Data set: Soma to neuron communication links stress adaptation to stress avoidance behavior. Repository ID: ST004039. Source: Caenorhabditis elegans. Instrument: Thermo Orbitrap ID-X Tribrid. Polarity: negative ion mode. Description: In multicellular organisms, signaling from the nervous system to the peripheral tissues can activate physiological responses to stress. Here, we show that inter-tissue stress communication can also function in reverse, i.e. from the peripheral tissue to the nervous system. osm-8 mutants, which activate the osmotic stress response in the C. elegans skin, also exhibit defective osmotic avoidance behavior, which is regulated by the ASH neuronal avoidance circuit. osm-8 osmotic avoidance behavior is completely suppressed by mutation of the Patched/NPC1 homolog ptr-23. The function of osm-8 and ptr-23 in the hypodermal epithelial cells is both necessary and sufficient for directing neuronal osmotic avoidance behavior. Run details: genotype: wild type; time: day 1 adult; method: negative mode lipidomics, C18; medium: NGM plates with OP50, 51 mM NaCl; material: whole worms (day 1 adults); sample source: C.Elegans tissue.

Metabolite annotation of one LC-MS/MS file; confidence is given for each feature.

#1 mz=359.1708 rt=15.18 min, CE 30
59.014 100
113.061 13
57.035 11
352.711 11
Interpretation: Composition C17H27O8-; not identified further. May be an in-source fragment.
Peak assignments: 113.061 C6H9O2- | 59.014 C2H3O2- | 57.035 C3H5O-

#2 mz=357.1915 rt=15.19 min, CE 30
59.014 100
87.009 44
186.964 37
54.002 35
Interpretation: Composition C18H29O7-; not identified further.
Peak assignments: 87.009 C3H3O3- | 59.014 C2H3O2-

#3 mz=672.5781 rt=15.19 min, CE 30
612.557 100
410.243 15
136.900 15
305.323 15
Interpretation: Composition C39H78NO7-; not identified further. Class: Sphingolipids.
Peak assignments: 612.557 C37H74NO5-

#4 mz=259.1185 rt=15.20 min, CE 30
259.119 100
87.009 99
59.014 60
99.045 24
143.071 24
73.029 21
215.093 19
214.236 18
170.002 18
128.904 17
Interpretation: Composition C12H19O6-; not identified further. May be an in-source fragment.
Peak assignments: 259.119 C12H19O6- precursor | 215.093 C10H15O5- | 143.071 C7H11O3- | 99.045 C5H7O2- | 87.009 C3H3O3- | 73.029 C3H5O2- | 59.014 C2H3O2-

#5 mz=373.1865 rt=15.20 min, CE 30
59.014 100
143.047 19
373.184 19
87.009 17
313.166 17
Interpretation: Composition C18H29O8-; not identified further.
Peak assignments: 373.184 C18H29O8- precursor | 313.166 C16H25O6- | 87.009 C3H3O3- | 59.014 C2H3O2-

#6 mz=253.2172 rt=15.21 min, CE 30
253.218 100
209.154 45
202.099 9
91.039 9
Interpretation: Composition C16H29O2-; not identified further. May be an in-source fragment.
Peak assignments: 253.218 C16H29O2- precursor | 209.154 C13H21O2-

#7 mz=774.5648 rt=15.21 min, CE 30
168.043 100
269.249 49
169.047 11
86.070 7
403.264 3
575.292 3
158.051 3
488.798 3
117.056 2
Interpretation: Unknown.

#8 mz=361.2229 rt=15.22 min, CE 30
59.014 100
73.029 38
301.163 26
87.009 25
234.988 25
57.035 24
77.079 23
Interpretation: Composition C18H33O7-; not identified further.
Peak assignments: 87.009 C3H3O3- | 73.029 C3H5O2- | 59.014 C2H3O2- | 57.035 C3H5O-

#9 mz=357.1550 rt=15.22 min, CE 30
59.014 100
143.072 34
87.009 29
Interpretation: Composition C17H25O8-; not identified further.
Peak assignments: 143.072 C7H11O3- | 87.009 C3H3O3- | 59.014 C2H3O2-

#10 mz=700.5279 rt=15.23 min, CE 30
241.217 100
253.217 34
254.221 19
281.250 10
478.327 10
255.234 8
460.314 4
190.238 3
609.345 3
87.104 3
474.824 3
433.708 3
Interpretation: Not annotated.

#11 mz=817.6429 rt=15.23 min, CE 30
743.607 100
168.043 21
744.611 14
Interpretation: Lipid SM 38:1;O2 (C43H87N2O6P, [M+CH3COO]-); chains and positions are not fixed.
Peak assignments: 743.607 C42H84N2O6P- | 168.043 C4H11NO4P-

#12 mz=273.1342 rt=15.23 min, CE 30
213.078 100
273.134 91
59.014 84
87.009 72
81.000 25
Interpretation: Composition C13H21O6-; not identified further.
Peak assignments: 273.134 C13H21O6- precursor | 213.078 C10H13O5- | 87.009 C3H3O3- | 59.014 C2H3O2-

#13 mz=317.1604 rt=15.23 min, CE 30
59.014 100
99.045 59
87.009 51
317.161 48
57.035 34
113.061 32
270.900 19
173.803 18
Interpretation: Composition C15H25O7-; not identified further.
Peak assignments: 317.161 C15H25O7- precursor | 113.061 C6H9O2- | 99.045 C5H7O2- | 87.009 C3H3O3- | 59.014 C2H3O2- | 57.035 C3H5O-

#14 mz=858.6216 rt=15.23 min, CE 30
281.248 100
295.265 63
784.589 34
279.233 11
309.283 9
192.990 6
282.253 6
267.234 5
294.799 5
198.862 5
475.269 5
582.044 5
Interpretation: Head-group and chain ions give phosphatidylcholine: PC 18:1_19:1, C45H86NO8P, [M+CH3COO]-. Double-bond positions are not determined.
Peak assignments: 475.269 C20H44O10P- | 295.265 C19H35O2- | 281.248 C18H33O2- | 279.233 C18H31O2- | 192.990 C5H6O6P-

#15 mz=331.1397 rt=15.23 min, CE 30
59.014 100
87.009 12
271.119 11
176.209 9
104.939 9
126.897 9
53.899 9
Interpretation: Composition C15H23O8-; not identified further.
Peak assignments: 271.119 C13H19O6- | 87.009 C3H3O3- | 59.014 C2H3O2-

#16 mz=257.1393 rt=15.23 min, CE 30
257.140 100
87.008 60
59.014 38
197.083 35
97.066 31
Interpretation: Composition C13H21O5-; not identified further.
Peak assignments: 257.140 C13H21O5- precursor | 197.083 C10H13O4- | 97.066 C6H9O- | 87.008 C3H3O3- | 59.014 C2H3O2-

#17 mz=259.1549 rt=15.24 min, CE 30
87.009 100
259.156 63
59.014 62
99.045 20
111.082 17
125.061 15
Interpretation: Composition C13H23O5-; not identified further.
Peak assignments: 259.156 C13H23O5- precursor | 125.061 C7H9O2- | 111.082 C7H11O- | 99.045 C5H7O2- | 87.009 C3H3O3- | 59.014 C2H3O2-

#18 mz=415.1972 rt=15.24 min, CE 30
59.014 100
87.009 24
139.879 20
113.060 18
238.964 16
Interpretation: Composition C20H31O9-; not identified further.
Peak assignments: 113.060 C6H9O2- | 87.009 C3H3O3- | 59.014 C2H3O2-

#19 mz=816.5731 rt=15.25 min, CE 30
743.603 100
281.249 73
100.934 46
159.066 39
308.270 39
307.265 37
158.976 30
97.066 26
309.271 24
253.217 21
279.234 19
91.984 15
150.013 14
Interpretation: No annotation.

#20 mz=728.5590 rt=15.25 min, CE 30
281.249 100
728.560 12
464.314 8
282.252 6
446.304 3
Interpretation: Likely formula C41H80NO7P ([M-H]-, ion C41H79NO7P-). Class: Glycerophospholipids.
Peak assignments: 728.560 C41H79NO7P- precursor | 464.314 C23H47NO6P- | 281.249 C18H33O2-

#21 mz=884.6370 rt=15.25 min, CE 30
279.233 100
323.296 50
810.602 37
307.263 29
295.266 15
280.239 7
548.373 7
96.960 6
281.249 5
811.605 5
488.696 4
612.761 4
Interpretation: phosphatidylcholine; PC 18:2_21:1; C47H88NO8P; [M+CH3COO]-.
Peak assignments: 810.602 C46H85NO8P- | 548.373 C28H55NO7P- | 323.296 C21H39O2- | 307.263 C20H35O2- | 281.249 C18H33O2- | 279.233 C18H31O2-

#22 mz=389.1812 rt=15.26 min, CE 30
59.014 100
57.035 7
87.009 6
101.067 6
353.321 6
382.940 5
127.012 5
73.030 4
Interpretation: Composition C18H29O9-; not identified further.
Peak assignments: 87.009 C3H3O3- | 73.030 C3H5O2- | 59.014 C2H3O2- | 57.035 C3H5O-

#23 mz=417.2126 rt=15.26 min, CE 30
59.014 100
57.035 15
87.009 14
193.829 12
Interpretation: Composition C20H33O9-; not identified further.
Peak assignments: 87.009 C3H3O3- | 59.014 C2H3O2- | 57.035 C3H5O-

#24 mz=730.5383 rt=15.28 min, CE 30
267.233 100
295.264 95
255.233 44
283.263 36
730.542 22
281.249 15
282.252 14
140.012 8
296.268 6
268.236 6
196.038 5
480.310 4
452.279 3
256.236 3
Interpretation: Lipid: PE 35:1 (C40H78NO8P, [M-H]-).
Peak assignments: 730.542 C40H77NO8P- precursor | 295.264 C19H35O2- | 283.263 C18H35O2- | 281.249 C18H33O2- | 267.233 C17H31O2- | 255.233 C16H31O2- | 196.038 C5H11NO5P- | 140.012 C2H7NO4P-

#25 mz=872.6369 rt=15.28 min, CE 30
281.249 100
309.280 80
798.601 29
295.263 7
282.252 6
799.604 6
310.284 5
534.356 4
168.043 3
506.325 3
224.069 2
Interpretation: Head-group and chain ions give phosphatidylcholine: PC 18:1_20:1, C46H88NO8P, [M+CH3COO]-.
Peak assignments: 798.601 C45H85NO8P- | 309.280 C20H37O2- | 295.263 C19H35O2- | 281.249 C18H33O2-

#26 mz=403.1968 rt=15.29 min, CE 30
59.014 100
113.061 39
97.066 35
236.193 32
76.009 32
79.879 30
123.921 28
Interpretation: Composition C19H31O9-; not identified further.
Peak assignments: 113.061 C6H9O2- | 97.066 C6H9O- | 59.014 C2H3O2-

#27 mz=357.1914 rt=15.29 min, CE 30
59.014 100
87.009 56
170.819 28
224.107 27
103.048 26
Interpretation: Composition C18H29O7-; not identified further.
Peak assignments: 87.009 C3H3O3- | 59.014 C2H3O2-

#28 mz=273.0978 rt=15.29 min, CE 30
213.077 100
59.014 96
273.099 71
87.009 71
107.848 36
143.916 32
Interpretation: Composition C12H17O7-; not identified further.
Peak assignments: 273.099 C12H17O7- precursor | 213.077 C10H13O5- | 87.009 C3H3O3- | 59.014 C2H3O2-

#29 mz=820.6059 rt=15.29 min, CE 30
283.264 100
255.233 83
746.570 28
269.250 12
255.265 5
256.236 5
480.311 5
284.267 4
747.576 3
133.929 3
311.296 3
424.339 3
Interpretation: phosphatidylcholine; PC 16:0_18:0; C42H84NO8P; [M+CH3COO]-.
Peak assignments: 746.570 C41H81NO8P- | 283.264 C18H35O2- | 255.233 C16H31O2-
